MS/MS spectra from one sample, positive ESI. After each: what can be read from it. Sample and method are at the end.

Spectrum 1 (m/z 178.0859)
strong (>30%): 150.0909 [C9H12NO+] 178.0857 [precursor]
medium (5-30%): 80.0492 106.0649 [C7H8N+] 108.0441 122.0961 [C8H12N+] 132.0804 [C9H10N+] 151.0944 160.0388
weak (<5%): 83.0489 119.0488 160.0749 [C10H10NO+]
Annotation?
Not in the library, but it fragments like 6-Amino-2H-chromen-2-one (Nc1ccc2oc(=O)ccc2c1) offset by +16.0313 = +CH4. Ion C10H12NO2+, neutral C10H11NO2. Treat the relationship as a lead only. Observed at 4.1 min.

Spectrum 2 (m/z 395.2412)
strong (>30%): 95.0489 [C6H7O+] 95.0853 [C7H11+] 107.0853 [C8H11+] 109.1009 [C8H13+] 119.0853 [C9H11+] 121.1009 123.0437 [C7H7O2+] 125.0958 [C8H13O+] 133.1009 [C10H13+] 139.0387 [C7H7O3+] 145.1008 [C11H13+] 147.1163 [C11H15+] 153.0543 [C8H9O3+] 187.1477 [C14H19+] 189.1633 [C14H21+] 205.1584 [C14H21O+] 213.1268 [C15H17O+] 241.1218 273.1469 309.1841 [C21H25O2+] 327.1945 [C21H27O3+] 341.2099 [C22H29O3+] 359.2210 [C22H31O4+] 377.2315 [C22H33O5+] 395.2439 [precursor]
medium (5-30%): 71.0490 [C4H7O+] 81.0697 [C6H9+] 281.1890 [C20H25O+]
Which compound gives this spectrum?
Ion C22H35O6+, likely [M+H]+ of C22H34O6; structure open. Observed at 3.8 min.
Structure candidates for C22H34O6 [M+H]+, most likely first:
Guignardone W, COC1CC(O)C2=C(CC3C(C(C)=CCC(O)C(C)(C)O)CCC3(C)O2)C1=O (35%)
none of these (65%)

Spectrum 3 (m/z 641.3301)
strong (>30%): 285.1477 [C18H21O3+] 303.1582 [C18H23O4+] 321.1686 [C18H25O5+]
medium (5-30%): 102.0911 121.1009 123.0438 [C7H7O2+] 141.0544 [C7H9O3+] 145.1008 [C11H13+] 161.0956 [C11H13O+] 163.1113 [C11H15O+] 181.1219 [C11H17O2+] 239.1420 [C17H19O+] 257.1530 [C17H21O2+] 267.1375 [C18H19O2+] 322.1719
weak (<5%): 95.0489 175.1113 [C12H15O+] 179.1061 193.1218 225.1265 243.1370 [C16H19O2+] 249.1263 [C18H17O+] 258.1707 268.1413 275.1635 286.1501 304.1620 460.2360
Identity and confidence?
Ion formula C36H49O10+; adduct and structure open. Observed at 3.9 min.

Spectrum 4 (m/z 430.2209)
strong (>30%): 159.1163 [C12H15+] 162.0544 [C9H8NO2+] 164.0701 [C9H10NO2+] 190.0857 [C11H12NO2+] 208.0963 [C11H14NO3+] 298.1790 [C19H24NO2+] 340.1896 [C21H26NO3+]
medium (5-30%): 121.0645 [C8H9O+] 131.0852 [C10H11+] 136.0753 [C8H10NO+] 147.0800 [C10H11O+] 148.0751 [C9H10NO+] 160.1197 177.1269 [C12H17O+] 191.0698 [C11H11O3+] 201.1632 [C15H21+] 214.1065 [C10H16NO4+] 237.0866 259.0594 [C14H11O5+] 299.1823 312.1948 [C20H26NO2+] 341.1925 368.1845 [C22H26NO4+] 394.2003 [C24H28NO4+] 412.2128 430.2270
weak (<5%): 220.0598 [C11H10NO4+] 359.2202 [C22H31O4+]
Annotation?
Ion formula C24H32NO6+; adduct and structure open. Observed at 3.7 min.

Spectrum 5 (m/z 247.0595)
strong (>30%): 175.0749 [C11H11O2+] 191.0697 [C11H11O3+] 203.0697 [C12H11O3+] 219.0645 [C12H11O4+] 247.0592 [precursor]
medium (5-30%): 145.1008 153.1017 159.1163 163.0747 [C10H11O2+] 173.1075 187.1476 201.0542 [C12H9O3+] 205.1324 229.0488 [C13H9O4+]
weak (<5%): 95.0854 107.0853 109.1011 133.1008 135.0801 151.0387 [C8H7O3+] 161.0955 176.0784 177.0541 [C10H9O3+] 187.1113 201.1263 220.0677 229.1207 229.1580
What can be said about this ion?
Ion formula C13H11O5+; adduct and structure open. Observed at 3.7 min.

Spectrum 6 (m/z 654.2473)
strong (>30%): 457.1436
medium (5-30%): 278.0495 [C8H7F3N5O3+] 439.1331 456.1488 458.1460 636.2377 [C28H33F3N7O7+]
weak (<5%): 180.1015 362.0704 401.0806 415.1332 442.0833
Annotation?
C28H35F3N7O8+ fits the precursor and fragments; [M+H]+ of C28H34F3N7O8. Structure not assigned. Observed at 4.0 min.

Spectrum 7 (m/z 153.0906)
strong (>30%): 111.0801 [C7H11O+] 125.0958 [C8H13O+] 135.0800 [C9H11O+] 153.0905 [precursor]
medium (5-30%): 55.0180 [C3H3O+] 79.0540 [C6H7+] 93.0696 [C7H9+] 97.0282 [C5H5O2+] 107.0853 [C8H11+] 115.0387
weak (<5%): 67.0542 69.0334 [C4H5O+] 69.0698 [C5H9+] 81.0697 [C6H9+] 83.0489 [C5H7O+] 84.0806 91.0540 [C7H7+] 95.0489 97.0645 [C6H9O+] 105.0697 109.0645 [C7H9O+] 111.0439 [C6H7O2+] 112.0390 112.0834 117.0694 126.0909 126.0994 136.0835
What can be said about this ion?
Ion formula C9H13O2+; adduct and structure open. Observed at 3.9 min.

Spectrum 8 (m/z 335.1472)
strong (>30%): 95.0489 [C6H7O+] 335.1477 [precursor]
medium (5-30%): 67.0542 [C5H7+] 189.0541 [C11H9O3+] 201.0904 [C13H13O2+] 205.0490 [C11H9O4+] 205.0849 [C12H13O3+] 223.0596 [C11H11O5+] 317.1370 [C18H21O5+]
weak (<5%): 79.0540 [C6H7+] 96.0522 107.0852 [C8H11+] 123.0801 [C8H11O+] 133.1007 149.0956 [C10H13O+] 161.0957 163.0385 168.1013 169.0127 173.0956 [C12H13O+] 197.0439 [C9H9O5+] 207.0646 [C11H11O4+] 223.0940 257.0802 [C15H13O4+] 267.0836 271.1322 299.1264 [C18H19O4+] 318.1396
Which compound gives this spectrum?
Ion C18H23O6+, likely [M+H]+ of C18H22O6; structure open. Observed at 3.7 min.

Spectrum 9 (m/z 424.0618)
strong (>30%): 107.0488 [C7H7O+] 136.0753 [C8H10NO+] 214.9937 396.0668 [C16H18N3O5S2+] 424.0618 [precursor]
medium (5-30%): 86.0598 [C4H8NO+] 233.0041 242.9884 256.0381 [C9H10N3O4S+] 284.1017 [C15H14N3O3+] 290.0255 [C9H12N3O4S2+] 300.0097 [C10H10N3O4S2+] 321.0351 [C14H13N2O3S2+] 350.0615 [C15H16N3O3S2+] 378.0563 [C16H16N3O4S2+] 397.0698 406.0508 [C17H16N3O5S2+]
weak (<5%): 119.0487 132.9883 137.0788 183.0395 [C7H7N2O4+] 186.0547 215.9966 244.0201 257.0455 260.9991 293.0396 [C13H13N2O2S2+] 363.0863
What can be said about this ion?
Ion C17H18N3O6S2+, likely [M+H]+ of C17H17N3O6S2; structure open. Observed at 3.8 min.

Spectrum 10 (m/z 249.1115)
strong (>30%): 191.0697 [C11H11O3+] 249.1117 [precursor]
medium (5-30%): 189.0905 [C12H13O2+] 205.0855 [C12H13O3+] 217.0491
weak (<5%): 59.0493 67.0177 161.0591 [C10H9O2+] 175.0749 [C11H11O2+] 190.0617 192.0731 207.0646 213.1268 231.1005 [C14H15O3+] 231.1365
What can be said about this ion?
Ion formula C14H17O4+; adduct and structure open. Observed at 3.8 min.

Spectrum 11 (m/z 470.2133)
strong (>30%): 470.2132 [precursor]
medium (5-30%): 426.1867 [C22H29NNaO6+] 452.2022 [C24H31NNaO6+]
weak (<5%): 71.0490 [C4H7O+] 74.0963 [C4H12N+] 81.0697 [C6H9+] 86.0962 [C5H12N+] 95.0855 [C7H11+] 97.0646 [C6H9O+] 111.0803 [C7H11O+] 145.1008 [C11H13+] 151.0731 [C7H12NaO2+] 166.0468 [C6H9NNaO3+] 189.0903 [C12H13O2+] 191.0682 [C9H12NaO3+] 198.1124 [C10H16NO3+] 210.0369 [C7H9NNaO5+] 309.1213 326.1359 [C17H21NNaO4+] 327.1558 [C18H24NaO4+] 408.1743 425.1748 427.1900 453.2073
Annotation?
Ion C24H33NNaO7+, likely [M+Na]+ of C24H33NO7; structure open. Observed at 3.8 min.

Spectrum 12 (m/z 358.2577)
strong (>30%): 258.1693 [C13H24NO4+] 358.2575 [precursor]
medium (5-30%): 85.0645 [C5H9O+] 101.0231 [C4H5O3+] 145.0491 [C6H9O4+] 201.1114 [C10H17O4+] 218.1381 [C10H20NO4+] 259.1725
weak (<5%): 57.0700 81.0697 [C6H9+] 83.0854 84.0806 [C5H10N+] 99.0438 102.0911 [C5H12NO+] 109.1010 123.1164 [C9H15+] 141.0542 144.0652 145.1007 148.0388 159.1167 184.1691 [C11H22NO+] 187.1475 191.0698 201.1630 203.1041 313.2147 331.2252
Best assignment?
Ion C19H36NO5+, likely [M+H]+ of C19H35NO5; structure open. Observed at 3.7 min.
Structure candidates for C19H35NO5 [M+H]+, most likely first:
CCCCOC(=O)CCC(=O)OCCN1C(C)(C)CC(O)CC1(C)C (in silico) (20%)
CC(C)COC(=O)CCC(=O)OCCN1C(C)(C)CC(O)CC1(C)C (in silico) (3%)
none of these (77%)

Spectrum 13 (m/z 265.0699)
strong (>30%): 168.0777 175.0749 [C11H11O2+] 191.0698 [C11H11O3+] 203.0697 [C12H11O3+] 219.0646 [C12H11O4+] 247.0594 [C13H11O5+] 265.0701 [precursor]
medium (5-30%): 107.0852 109.0645 [C7H9O+] 119.0852 [C9H11+] 121.0645 [C8H9O+] 135.0801 [C9H11O+] 139.0387 [C7H7O3+] 147.0800 [C10H11O+] 151.0750 [C9H11O2+] 153.0905 159.1165 163.0749 [C10H11O2+] 181.0854 [C10H13O3+] 187.1113 203.1056 204.0732 205.1214 209.0803 [C11H13O4+] 220.0678 221.0803 [C12H13O4+] 229.1219 247.1309
Which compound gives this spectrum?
Ion C13H13O6+, likely [M+H]+ of C13H12O6; structure open. Observed at 3.7 min.

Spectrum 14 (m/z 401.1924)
strong (>30%): 383.1816 [C21H28NaO5+] 401.1921 [precursor]
medium (5-30%): 163.0361 [C7H8NaO3+] 243.1348 [C14H20NaO2+] 261.1456 [C14H22NaO3+] 384.1856
weak (<5%): 58.0653 86.0962 95.0852 133.1007 146.0596 151.0363 191.0692 203.0813 232.0938 244.1381 247.1295 [C13H20NaO3+] 247.1663
Identity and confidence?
Ion C21H30NaO6+, likely [M+Na]+ of C21H30O6; structure open. Observed at 3.8 min.
Structure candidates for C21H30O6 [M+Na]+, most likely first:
CC1CC(=O)C2=C(O1)OC1(C)CCC3(O)C(C)(C)C(O)CC(=O)C3(C)C1C2 (7%)
C=CC1(C)C2CC3=C(OC(C)CC3=O)OC2(C)CCC1(O)C(C)(C)C(=O)O (4%)
CC1CC(=O)C2=C(O1)OC1(C)C(O)CC3C(C)(C)C(O)CC(=O)C3(C)C1C2 (3%)
none of these (86%)

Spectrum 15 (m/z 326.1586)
strong (>30%): 58.0652 [C3H8N+] 59.0493 [C3H7O+] 81.0697 [C6H9+] 100.0391 [C4H6NO2+] 109.0646 [C7H9O+] 137.0958 [C9H13O+] 144.0651 [C6H10NO3+] 152.0337 [C7H6NO3+] 165.0903 [C10H13O2+] 170.0441 [C7H8NO4+] 182.0805 [C9H12NO3+] 188.0549 [C7H10NO5+] 200.0912 [C9H14NO4+] 229.1216 [C15H17O2+] 244.1543 [C12H22NO4+] 246.1117 [C14H16NO3+] 264.1221 [C14H18NO4+] 272.1276 [C16H18NO3+] 280.1535 [C15H22NO4+] 290.1382 [C16H20NO4+] 308.0930 308.1475 [C16H22NO5+]
medium (5-30%): 95.0853 [C7H11+] 126.0182 [C5H4NO3+] 145.1009 [C11H13+] 180.1011 [C10H14NO2+] 236.1275 [C13H18NO3+] 244.1321 [C15H18NO2+]
Best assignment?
Ion C16H24NO6+, likely [M+H]+ of C16H23NO6; structure open. Observed at 3.7 min.

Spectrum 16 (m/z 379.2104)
strong (>30%): 95.0490 [C6H7O+] 95.0853 [C7H11+] 123.0438 [C7H7O2+] 123.0801 [C8H11O+] 145.1009 [C11H13+] 147.1165 [C11H15+] 186.1123 203.1426 [C14H19O+] 240.0861 325.1790 [C21H25O3+] 343.1893 [C21H27O4+] 361.1994 [C21H29O5+] 379.2092 [precursor]
medium (5-30%): 81.0697 [C6H9+] 107.0853 [C8H11+] 119.0853 [C9H11+] 121.1009 133.1009 [C10H13+] 141.0544 [C7H9O3+] 154.0494 159.1165 [C12H15+] 196.0601 201.0909 [C13H13O2+] 210.1123 221.1520 222.0754 297.1842 [C20H25O2+] 315.1950 [C20H27O3+]
What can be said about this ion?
Ion C21H31O6+, likely [M+H]+ of C21H30O6; structure open. Observed at 4.1 min.

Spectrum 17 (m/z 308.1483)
strong (>30%): 72.0806 [C4H10N+] 81.0697 [C6H9+] 109.0645 [C7H9O+] 118.0859 [C5H12NO2+] 120.0804 [C8H10N+] 152.0338 [C7H6NO3+] 162.0908 [C10H12NO+] 182.0807 [C9H12NO3+] 188.0548 [C7H10NO5+] 200.0911 [C9H14NO4+] 246.1117 [C14H16NO3+] 272.1274 [C16H18NO3+] 280.1534 [C15H22NO4+] 290.1377 [C16H20NO4+] 308.1483 [precursor]
medium (5-30%): 84.0441 [C4H6NO+] 100.0390 [C4H6NO2+] 126.0182 [C5H4NO3+] 137.0957 [C9H13O+] 144.0651 [C6H10NO3+] 156.0650 [C7H10NO3+] 165.0905 [C10H13O2+] 170.0442 [C7H8NO4+] 229.1216 [C15H17O2+] 236.1274 [C13H18NO3+] 244.1323 [C15H18NO2+] 262.1429 [C15H20NO3+] 264.1223 [C14H18NO4+]
Which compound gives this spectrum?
Ion C16H22NO5+, likely [M+H]+ of C16H21NO5; structure open. Observed at 3.9 min.

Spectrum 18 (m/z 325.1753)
strong (>30%): 86.0962 [C5H12N+] 238.0703 [C11H12NO5+] 240.0860 [C11H14NO5+] 307.1643 [C16H23N2O4+] 325.1741 [precursor]
medium (5-30%): 69.0698 [C5H9+] 81.0697 [C6H9+] 165.0905 [C10H13O2+] 166.0858 [C9H12NO2+] 168.1014 [C9H14NO2+] 188.0549 [C7H10NO5+] 194.0807 [C10H12NO3+] 200.0910 [C9H14NO4+] 222.0758 [C11H12NO4+] 246.1118 [C14H16NO3+] 251.1023 [C12H15N2O4+] 262.1428 [C15H20NO3+] 272.1273 [C16H18NO3+] 280.1533 [C15H22NO4+] 289.1535 [C16H21N2O3+] 290.1369 [C16H20NO4+] 308.1680
weak (<5%): 100.0391 [C4H6NO2+] 144.0651 [C6H10NO3+] 156.1015 [C8H14NO2+] 182.0808 [C9H12NO3+] 261.1597 [C15H21N2O2+] 279.1696 [C15H23N2O3+]
Which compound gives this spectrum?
Ion C16H25N2O5+, likely [M+H]+ of C16H24N2O5; structure open. Observed at 4.0 min.

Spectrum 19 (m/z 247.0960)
strong (>30%): 151.0386 [C8H7O3+] 201.0905 [C13H13O2+] 229.0853 [C14H13O3+] 247.0960 [precursor]
medium (5-30%): 97.0646 [C6H9O+] 107.0853 [C8H11+] 121.0282 [C7H5O2+] 133.0281 [C8H5O2+] 145.1008 [C11H13+] 149.0959 [C10H13O+] 159.1164 [C12H15+] 160.1113 165.0695 [C13H9+] 173.0954 [C12H13O+] 173.1320 175.0329 183.0801 [C13H11O+] 183.1162 184.0383 186.0907 187.1114 191.0698 [C11H11O3+] 201.1267 211.0749 [C14H11O2+] 219.1003 [C13H15O3+] 228.1012 229.1193 230.0885
Best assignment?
Ion formula C14H15O4+; adduct and structure open. Observed at 3.9 min.

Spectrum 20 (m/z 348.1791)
strong (>30%): 126.0182 [C5H4NO3+] 154.0494 [C7H8NO3+] 210.1119 [C11H16NO3+] 304.1534 [C17H22NO4+] 348.1804 [precursor]
medium (5-30%): 81.0697 [C6H9+] 102.0547 [C4H8NO2+] 105.0696 [C8H9+] 109.1009 [C8H13+] 119.0852 [C9H11+] 123.0437 [C7H7O2+] 131.0852 [C10H11+] 139.0725 144.0288 [C5H6NO4+] 151.0723 152.0337 [C7H6NO3+] 161.1321 [C12H17+] 163.0722 170.0443 [C7H8NO4+] 179.1425 [C12H19O+] 188.0549 [C7H10NO5+] 205.1218 [C13H17O2+] 239.1243 258.1480 [C16H20NO2+] 286.1428 [C17H20NO3+] 305.1564 329.2098 330.1694 [C19H24NO4+]
What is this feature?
Ion C19H26NO5+, likely [M+H]+ of C19H25NO5; structure open. Observed at 3.7 min.

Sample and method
Source: Alternaria
MS platform: Q Exactive
Preparation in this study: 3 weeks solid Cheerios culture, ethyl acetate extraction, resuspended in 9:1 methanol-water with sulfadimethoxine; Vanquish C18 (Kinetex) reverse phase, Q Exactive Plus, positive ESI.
Material: fungal culture extract
Method: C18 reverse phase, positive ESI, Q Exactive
Time: 3 weeks
Extract: ethyl acetate
Dataset: Chemical and Genetic Fungal Diversity
